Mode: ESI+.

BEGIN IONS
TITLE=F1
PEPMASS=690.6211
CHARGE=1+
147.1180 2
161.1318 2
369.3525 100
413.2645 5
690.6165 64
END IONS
[M+NH4]+ of CE 20:4, C47H76O2 (rule-based lipid annotation). Retention time: 752 s.
Peaks:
- 690.6165 C47H80NO2+ (precursor)
- 369.3525 C27H45+

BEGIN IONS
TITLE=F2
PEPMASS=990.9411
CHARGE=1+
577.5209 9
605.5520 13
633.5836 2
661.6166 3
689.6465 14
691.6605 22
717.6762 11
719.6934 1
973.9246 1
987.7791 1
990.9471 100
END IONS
Lipid: TG 60:1 (C63H120O6, [M+NH4]+). Only the total of carbons and double bonds is known. Retention time: 708 s.
Peaks:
- 990.9471 C63H124NO6+ (precursor)
- 717.6762 C47H89O4+
- 691.6605 C45H87O4+
- 689.6465 C45H85O4+
- 661.6166 C43H81O4+
- 633.5836 C41H77O4+
- 605.5520 C39H73O4+
- 577.5209 C37H69O4+

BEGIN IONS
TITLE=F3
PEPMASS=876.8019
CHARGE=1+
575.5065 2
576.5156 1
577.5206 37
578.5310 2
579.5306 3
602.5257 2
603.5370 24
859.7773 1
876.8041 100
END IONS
[M+NH4]+ of TG 52:2, C55H102O6 (rule-based lipid annotation). Retention time: 715 s.
Peaks:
- 876.8041 C55H106NO6+ (precursor)
- 603.5370 C39H71O4+
- 579.5306 C37H71O4+
- 577.5206 C37H69O4+
- 575.5065 C37H67O4+

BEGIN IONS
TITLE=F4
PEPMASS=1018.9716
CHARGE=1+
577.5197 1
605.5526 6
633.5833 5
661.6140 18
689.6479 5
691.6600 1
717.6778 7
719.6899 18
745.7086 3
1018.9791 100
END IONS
triacylglycerol; TG 62:1; C65H124O6; [M+NH4]+. Sum composition; the individual chains are not resolved. Retention time: 725 s.
Peaks:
- 1018.9791 C65H128NO6+ (precursor)
- 745.7086 C49H93O4+
- 719.6899 C47H91O4+
- 717.6778 C47H89O4+
- 689.6479 C45H85O4+
- 661.6140 C43H81O4+
- 633.5833 C41H77O4+
- 605.5526 C39H73O4+
- 577.5197 C37H69O4+

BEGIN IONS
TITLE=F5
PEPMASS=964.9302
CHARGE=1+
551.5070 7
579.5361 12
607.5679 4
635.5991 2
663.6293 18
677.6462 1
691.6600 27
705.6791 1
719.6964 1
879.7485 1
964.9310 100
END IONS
Lipid: TG 58:0 (C61H118O6, [M+NH4]+). Retention time: 707 s.
Peaks:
- 964.9310 C61H122NO6+ (precursor)
- 691.6600 C45H87O4+
- 663.6293 C43H83O4+
- 635.5991 C41H79O4+
- 607.5679 C39H75O4+
- 579.5361 C37H71O4+

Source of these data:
Run type: pooled QC
Method: reversed-phase LC-MS positive mode QTOF
Project: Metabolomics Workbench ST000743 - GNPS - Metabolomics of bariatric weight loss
